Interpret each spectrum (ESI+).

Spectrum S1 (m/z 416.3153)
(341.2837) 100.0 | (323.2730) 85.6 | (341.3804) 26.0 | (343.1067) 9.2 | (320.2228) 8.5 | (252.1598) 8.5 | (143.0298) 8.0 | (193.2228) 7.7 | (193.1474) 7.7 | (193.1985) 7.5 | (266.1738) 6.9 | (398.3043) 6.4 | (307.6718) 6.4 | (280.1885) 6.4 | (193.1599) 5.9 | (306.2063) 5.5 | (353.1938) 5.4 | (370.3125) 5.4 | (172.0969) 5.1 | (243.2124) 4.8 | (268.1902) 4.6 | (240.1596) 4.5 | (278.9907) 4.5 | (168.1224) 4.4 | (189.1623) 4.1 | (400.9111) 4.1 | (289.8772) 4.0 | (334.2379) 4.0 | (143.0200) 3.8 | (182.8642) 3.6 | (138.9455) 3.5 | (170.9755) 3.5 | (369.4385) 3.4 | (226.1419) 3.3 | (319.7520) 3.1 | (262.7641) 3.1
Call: Glycolithocholic acid, CC(CCC(=O)NCC(=O)O)C1CCC2C3CCC4CC(O)CCC4(C)C3CCC12C or a close isomer (C26H43NO4, [M+H-H2O]+). Likely class: Steroids and steroid derivatives. Confidence 0.95. tR 9.4 min.
Structure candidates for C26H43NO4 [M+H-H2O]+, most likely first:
  Glycolithocholic acid, CC(CCC(=O)NCC(=O)O)C1CCC2C3CCC4CC(O)CCC4(C)C3CCC12C (31%)
  none of these (69%)
Annotated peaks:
  172.0969: C8H14NO3+
  240.1596: C13H22NO3+
  252.1598: C14H22NO3+
  266.1738: C15H24NO3+
  268.1902: C15H26NO3+
  306.2063: C18H28NO3+
  323.2730: C24H35+ (loss of C2H7NO3)
  334.2379: C20H32NO3+ (loss of C6H10)
  341.2837: C24H37O+ (loss of C2H5NO2)
  398.3043: C26H40NO2+ (loss of H2O)

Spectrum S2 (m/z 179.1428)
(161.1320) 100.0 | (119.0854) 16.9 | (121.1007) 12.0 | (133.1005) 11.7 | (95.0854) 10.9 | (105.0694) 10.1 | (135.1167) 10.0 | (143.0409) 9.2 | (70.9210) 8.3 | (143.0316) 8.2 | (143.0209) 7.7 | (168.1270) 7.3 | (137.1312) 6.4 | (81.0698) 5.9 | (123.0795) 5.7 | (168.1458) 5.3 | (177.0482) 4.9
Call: Ion C12H19O+, likely [M+H]+ of C12H18O; structure open. Confidence 0.72. tR 8.4 min.
Annotated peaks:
  81.0698: C6H9+ (loss of C6H10O)
  95.0854: C7H11+ (loss of C5H8O)
  105.0694: C8H9+ (loss of C4H10O)
  119.0854: C9H11+ (loss of C3H8O)
  121.1007: C9H13+ (loss of C3H6O)
  123.0795: C8H11O+ (loss of C4H8)
  133.1005: C10H13+ (loss of C2H6O)
  135.1167: C10H15+ (loss of C2H4O)
  137.1312: C10H17+ (loss of C2H2O)
  161.1320: C12H17+ (loss of H2O)

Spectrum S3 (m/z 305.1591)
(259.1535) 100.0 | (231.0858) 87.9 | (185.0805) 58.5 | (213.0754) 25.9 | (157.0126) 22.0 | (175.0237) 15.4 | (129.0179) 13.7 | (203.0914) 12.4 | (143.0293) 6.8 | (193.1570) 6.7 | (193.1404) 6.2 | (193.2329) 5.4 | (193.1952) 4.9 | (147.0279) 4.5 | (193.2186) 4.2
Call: Ion C14H25O7+, likely [M+H]+ of C14H24O7; structure open. Likely class: Carboxylic acids and derivatives. Confidence 0.96. tR 9.4 min.
Structure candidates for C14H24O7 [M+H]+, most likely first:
  5-butoxy-3-butoxycarbonyl-3-hydroxy-5-oxopentanoic acid, CCCCOC(=O)CC(O)(CC(=O)O)C(=O)OCCCC (46%)
  1,3-Dibutyl citrate, CCCCOC(=O)CC(O)(CC(=O)OCCCC)C(=O)O (12%)
  none of these (42%)
Annotated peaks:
  129.0179: C5H5O4+
  147.0279: C5H7O5+
  157.0126: C6H5O5+
  175.0237: C6H7O6+
  185.0805: C9H13O4+
  203.0914: C9H15O5+
  231.0858: C10H15O6+ (loss of C4H10O)
  259.1535: C13H23O5+ (loss of CH2O2)

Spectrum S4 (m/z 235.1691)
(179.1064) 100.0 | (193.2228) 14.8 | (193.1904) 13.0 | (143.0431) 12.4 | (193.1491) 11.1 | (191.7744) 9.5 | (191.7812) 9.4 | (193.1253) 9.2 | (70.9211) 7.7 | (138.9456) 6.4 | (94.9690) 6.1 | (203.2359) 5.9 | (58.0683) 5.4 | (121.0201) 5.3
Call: Composition C15H23O2+; not identified further. Confidence 0.93. tR 9.6 min.
Annotated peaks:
  179.1064: C11H15O2+ (loss of C4H8)

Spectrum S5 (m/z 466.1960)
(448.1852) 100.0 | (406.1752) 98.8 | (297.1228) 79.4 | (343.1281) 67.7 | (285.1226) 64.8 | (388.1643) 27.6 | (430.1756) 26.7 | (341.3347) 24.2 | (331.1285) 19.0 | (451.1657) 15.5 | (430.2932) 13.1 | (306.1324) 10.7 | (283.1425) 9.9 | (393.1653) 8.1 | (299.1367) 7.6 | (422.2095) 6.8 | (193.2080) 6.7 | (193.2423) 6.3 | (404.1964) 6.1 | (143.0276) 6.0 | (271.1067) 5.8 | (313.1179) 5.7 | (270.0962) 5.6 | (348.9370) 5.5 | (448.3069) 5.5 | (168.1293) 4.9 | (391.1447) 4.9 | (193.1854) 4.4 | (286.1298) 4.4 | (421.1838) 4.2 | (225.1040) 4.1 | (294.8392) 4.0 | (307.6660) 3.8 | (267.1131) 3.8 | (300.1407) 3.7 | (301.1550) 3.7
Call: Ion C25H28N3O6+, likely [M+H]+ of C25H27N3O6; structure open. Likely class: Tetrapyrroles and derivatives. Confidence 0.94. tR 8.5 min.
Structure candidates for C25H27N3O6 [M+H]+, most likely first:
  Uroerythrin, C=CC1=C(C)C(=O)N=C1C=c1[nH]c(=Cc2[nH]c(O)c(C)c2CCC(=O)O)c(CCC(=O)O)c1C (25%)
  C=CC1=C(C)C(=Cc2[nH]c(C=C3NC(=O)C(C)=C3CCC(=O)O)c(CCC(=O)O)c2C)NC1=O (23%)
  none of these (52%)
Annotated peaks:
  270.0962: C12H16NO6+
  271.1067: C15H15N2O3+
  283.1425: C17H19N2O2+
  285.1226: C16H17N2O3+
  297.1228: C17H17N2O3+
  306.1324: C16H20NO5+
  313.1179: C17H17N2O4+
  331.1285: C17H19N2O5+
  343.1281: C18H19N2O5+
  388.1643: C23H22N3O3+ (loss of C2H6O3)
  404.1964: C24H26N3O3+ (loss of CH2O3)
  406.1752: C23H24N3O4+ (loss of C2H4O2)
  430.1756: C25H24N3O4+ (loss of 2 H2O)
  448.1852: C25H26N3O5+ (loss of H2O)

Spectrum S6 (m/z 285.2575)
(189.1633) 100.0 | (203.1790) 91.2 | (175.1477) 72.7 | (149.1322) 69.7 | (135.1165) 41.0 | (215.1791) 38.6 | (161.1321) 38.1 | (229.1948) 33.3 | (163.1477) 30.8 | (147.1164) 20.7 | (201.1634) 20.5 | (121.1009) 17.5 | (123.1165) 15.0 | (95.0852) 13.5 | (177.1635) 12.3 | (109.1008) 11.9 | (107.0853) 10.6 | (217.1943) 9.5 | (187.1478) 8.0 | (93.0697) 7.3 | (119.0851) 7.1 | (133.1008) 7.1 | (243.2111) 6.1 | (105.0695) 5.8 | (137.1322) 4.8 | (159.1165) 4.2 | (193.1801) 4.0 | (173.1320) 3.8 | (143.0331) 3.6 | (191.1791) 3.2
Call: Composition C21H33+; not identified further. Confidence 1.00. tR 9.1 min.
Annotated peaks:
  93.0697: C7H9+
  95.0852: C7H11+
  105.0695: C8H9+
  107.0853: C8H11+
  109.1008: C8H13+
  119.0851: C9H11+
  121.1009: C9H13+
  123.1165: C9H15+
  133.1008: C10H13+
  135.1165: C10H15+
  137.1322: C10H17+
  147.1164: C11H15+
  149.1322: C11H17+
  159.1165: C12H15+
  161.1321: C12H17+
  163.1477: C12H19+
  175.1477: C13H19+
  177.1635: C13H21+
  187.1478: C14H19+ (loss of C7H14)
  189.1633: C14H21+ (loss of C7H12)
  201.1634: C15H21+ (loss of C6H12)
  203.1790: C15H23+ (loss of C6H10)
  215.1791: C16H23+ (loss of C5H10)
  217.1943: C16H25+ (loss of C5H8)
  229.1948: C17H25+ (loss of C4H8)
  243.2111: C18H27+ (loss of C3H6)

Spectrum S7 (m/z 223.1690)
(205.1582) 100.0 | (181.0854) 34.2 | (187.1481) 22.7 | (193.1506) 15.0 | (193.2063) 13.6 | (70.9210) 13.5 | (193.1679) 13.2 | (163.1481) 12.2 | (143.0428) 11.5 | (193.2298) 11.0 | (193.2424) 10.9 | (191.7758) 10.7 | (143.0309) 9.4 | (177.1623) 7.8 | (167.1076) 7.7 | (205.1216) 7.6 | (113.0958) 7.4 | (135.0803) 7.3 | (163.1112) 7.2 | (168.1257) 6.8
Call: Composition C14H23O2+; not identified further. Confidence 0.98. tR 7.3 min.
Structure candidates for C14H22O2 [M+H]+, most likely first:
  2-hydroxy-8-methyltricyclo[7.3.1.02,7]tridecan-13-one, CC1C2CCCC(C2=O)C2(O)CCCCC12 (6%)
  CC1CCC2(O)C(=O)CCC3C(C12)C3(C)C (4%)
  none of these (90%)
Annotated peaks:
  113.0958: C7H13O+
  135.0803: C9H11O+ (loss of C5H12O)
  163.1112: C11H15O+ (loss of C3H8O)
  163.1481: C12H19+ (loss of C2H4O2)
  187.1481: C14H19+ (loss of 2 H2O)
  205.1582: C14H21O+ (loss of H2O)

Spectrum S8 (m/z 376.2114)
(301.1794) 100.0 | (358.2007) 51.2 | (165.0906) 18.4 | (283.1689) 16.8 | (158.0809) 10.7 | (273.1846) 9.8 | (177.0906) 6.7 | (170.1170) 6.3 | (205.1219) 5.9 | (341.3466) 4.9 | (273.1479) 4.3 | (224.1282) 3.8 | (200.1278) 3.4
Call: Ion C21H30NO5+, likely [M+H]+ of C21H29NO5; structure open. Confidence 0.75. tR 8.5 min.
Annotated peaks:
  158.0809: C7H12NO3+
  165.0906: C10H13O2+
  170.1170: C9H16NO2+
  177.0906: C11H13O2+
  205.1219: C13H17O2+
  273.1479: C17H21O3+
  273.1846: C18H25O2+
  283.1689: C19H23O2+ (loss of C2H7NO3)
  301.1794: C19H25O3+ (loss of C2H5NO2)
  358.2007: C21H28NO4+ (loss of H2O)

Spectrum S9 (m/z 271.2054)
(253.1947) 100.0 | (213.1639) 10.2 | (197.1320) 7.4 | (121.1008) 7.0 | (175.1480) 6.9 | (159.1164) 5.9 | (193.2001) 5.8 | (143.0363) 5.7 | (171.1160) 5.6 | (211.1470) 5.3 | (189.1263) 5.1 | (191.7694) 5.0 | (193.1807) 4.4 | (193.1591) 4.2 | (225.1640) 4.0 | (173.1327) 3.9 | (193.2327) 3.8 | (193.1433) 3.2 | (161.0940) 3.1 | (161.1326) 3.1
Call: Composition C19H27O+; not identified further. Likely class: Steroids and steroid derivatives. Confidence 1.00. tR 7.5 min.
Annotated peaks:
  121.1008: C9H13+
  159.1164: C12H15+
  171.1160: C13H15+
  175.1480: C13H19+ (loss of C6H8O)
  189.1263: C13H17O+ (loss of C6H10)
  193.1591: C13H21O+ (loss of C6H6)
  197.1320: C15H17+ (loss of C4H10O)
  211.1470: C16H19+ (loss of C3H8O)
  213.1639: C16H21+ (loss of C3H6O)
  225.1640: C17H21+ (loss of C2H6O)
  253.1947: C19H25+ (loss of H2O)

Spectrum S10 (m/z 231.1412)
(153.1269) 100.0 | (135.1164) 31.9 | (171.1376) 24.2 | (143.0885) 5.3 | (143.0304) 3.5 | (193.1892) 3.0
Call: Composition C12H23O2S+; not identified further. Confidence 0.99. tR 7.7 min.
Annotated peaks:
  135.1164: C10H15+ (loss of C2H8O2S)
  143.0885: C8H15S+ (loss of C4H8O2)
  153.1269: C10H17O+ (loss of C2H6OS)
  171.1376: C10H19O2+ (loss of C2H4S)

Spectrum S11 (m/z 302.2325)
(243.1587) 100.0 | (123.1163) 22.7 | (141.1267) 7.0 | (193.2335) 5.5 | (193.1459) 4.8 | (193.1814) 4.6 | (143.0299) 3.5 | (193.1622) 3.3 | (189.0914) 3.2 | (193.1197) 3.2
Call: Composition C16H32NO4+; not identified further. Confidence 0.94. tR 7.5 min.
Annotated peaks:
  123.1163: C9H15+
  141.1267: C9H17O+
  243.1587: C13H23O4+ (loss of C3H9N)

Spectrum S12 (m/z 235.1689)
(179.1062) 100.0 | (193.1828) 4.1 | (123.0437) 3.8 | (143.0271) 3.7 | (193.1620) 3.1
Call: Ion C15H23O2+, likely [M+H]+ of C15H22O2; structure open. Confidence 0.93. tR 10.6 min.
Structure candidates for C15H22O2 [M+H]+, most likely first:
  butan-2-yl 4-tert-butylbenzoate, CCC(C)OC(=O)c1ccc(C(C)(C)C)cc1 (4%)
  butyl 4-tert-butylbenzoate, CCCCOC(=O)c1ccc(C(C)(C)C)cc1 (4%)
  butyl 4-(2-methylpropyl)benzoate, CCCCOC(=O)c1ccc(CC(C)C)cc1 (3%)
  none of these (89%)
Annotated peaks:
  179.1062: C11H15O2+ (loss of C4H8)

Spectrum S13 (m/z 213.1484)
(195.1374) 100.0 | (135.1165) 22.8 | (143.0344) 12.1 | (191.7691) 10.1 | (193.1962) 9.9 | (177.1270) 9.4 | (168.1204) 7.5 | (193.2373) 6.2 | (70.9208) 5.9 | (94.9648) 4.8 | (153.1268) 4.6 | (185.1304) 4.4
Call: Ion C12H21O3+, likely [M+H]+ of C12H20O3; structure open. Confidence 0.91. tR 7.3 min.
Structure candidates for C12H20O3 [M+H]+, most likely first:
  Dihydrojasmonic Acid, CCCCCC1C(=O)CCC1CC(=O)O (22%)
  none of these (78%)
Annotated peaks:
  135.1165: C10H15+ (loss of C2H6O3)
  153.1268: C10H17O+ (loss of C2H4O2)
  177.1270: C12H17O+ (loss of 2 H2O)
  195.1374: C12H19O2+ (loss of H2O)

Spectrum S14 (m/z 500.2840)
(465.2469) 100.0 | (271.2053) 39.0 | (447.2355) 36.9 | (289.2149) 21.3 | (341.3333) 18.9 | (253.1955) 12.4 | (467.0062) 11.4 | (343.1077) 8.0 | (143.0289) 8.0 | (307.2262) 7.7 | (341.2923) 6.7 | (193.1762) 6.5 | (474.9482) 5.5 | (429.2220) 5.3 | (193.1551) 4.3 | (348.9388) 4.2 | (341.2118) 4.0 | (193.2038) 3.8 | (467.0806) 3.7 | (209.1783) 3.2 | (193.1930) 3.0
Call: Ion C25H42NO9+, likely [M+NH4]+ of C25H38O9; structure open. Likely class: Steroids and steroid derivatives. Confidence 0.94. tR 7.4 min.
Structure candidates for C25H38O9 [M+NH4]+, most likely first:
  11-beta-hydroxyandrosterone-3-glucuronide, CC12CC(O)C3C(CCC4CC(OC5OC(C(=O)O)C(O)C(O)C5O)CCC43C)C1CCC2=O (29%)
  CC12CC(O)C3C(CCC4CC(OC(=O)C(O)C(O)C(O)C(O)C=O)CCC43C)C1CCC2=O (5%)
  none of these (66%)
Annotated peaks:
  271.2053: C19H27O+
  289.2149: C19H29O2+
  307.2262: C19H31O3+
  447.2355: C25H35O7+ (loss of 2 H2O + NH3)
  465.2469: C25H37O8+ (loss of H2O + NH3)

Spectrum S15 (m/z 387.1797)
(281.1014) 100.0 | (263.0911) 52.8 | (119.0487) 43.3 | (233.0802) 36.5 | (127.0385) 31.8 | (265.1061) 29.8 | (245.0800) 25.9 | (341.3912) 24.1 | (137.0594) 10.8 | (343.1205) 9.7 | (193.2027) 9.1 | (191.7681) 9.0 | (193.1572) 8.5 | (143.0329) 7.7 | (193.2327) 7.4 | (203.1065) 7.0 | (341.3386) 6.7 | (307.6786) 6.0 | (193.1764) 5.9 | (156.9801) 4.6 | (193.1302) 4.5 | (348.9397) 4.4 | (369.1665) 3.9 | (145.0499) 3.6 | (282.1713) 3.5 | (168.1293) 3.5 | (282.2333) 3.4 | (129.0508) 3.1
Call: Tentative composition C22H27O6+. Confidence 0.85. tR 9.5 min.
Annotated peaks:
  119.0487: C8H7O+
  127.0385: C6H7O3+
  137.0594: C8H9O2+
  203.1065: C13H15O2+
  233.0802: C13H13O4+
  245.0800: C14H13O4+
  263.0911: C14H15O5+
  265.1061: C14H17O5+
  281.1014: C14H17O6+

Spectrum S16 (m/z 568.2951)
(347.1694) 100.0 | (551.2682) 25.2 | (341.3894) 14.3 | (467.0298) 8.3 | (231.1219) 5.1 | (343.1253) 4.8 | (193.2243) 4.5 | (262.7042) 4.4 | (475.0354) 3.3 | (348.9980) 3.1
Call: Unassigned. tR 8.8 min.

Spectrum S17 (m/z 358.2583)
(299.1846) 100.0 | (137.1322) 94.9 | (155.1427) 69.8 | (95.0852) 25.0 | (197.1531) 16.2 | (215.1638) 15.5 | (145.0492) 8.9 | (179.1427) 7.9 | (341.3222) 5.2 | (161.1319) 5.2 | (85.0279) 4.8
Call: Composition C19H36NO5+; not identified further. Confidence 0.99. tR 8.1 min.
Annotated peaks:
  85.0279: C4H5O2+
  95.0852: C7H11+
  137.1322: C10H17+
  145.0492: C6H9O4+
  155.1427: C10H19O+
  161.1319: C12H17+
  179.1427: C12H19O+
  197.1531: C12H21O2+
  215.1638: C12H23O3+
  299.1846: C16H27O5+ (loss of C3H9N)

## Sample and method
Sample origin: Homo sapiens
Instrument: LTQ Orbitrap
Material: urine
Treatment: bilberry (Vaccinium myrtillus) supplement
Time: 240 min
Method: positive ionization, DDA, LTQ Orbitrap
Dataset: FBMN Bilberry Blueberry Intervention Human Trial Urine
Tags: Metabolomics, Clinical trial, Human Urine, High Resolution LC-MS
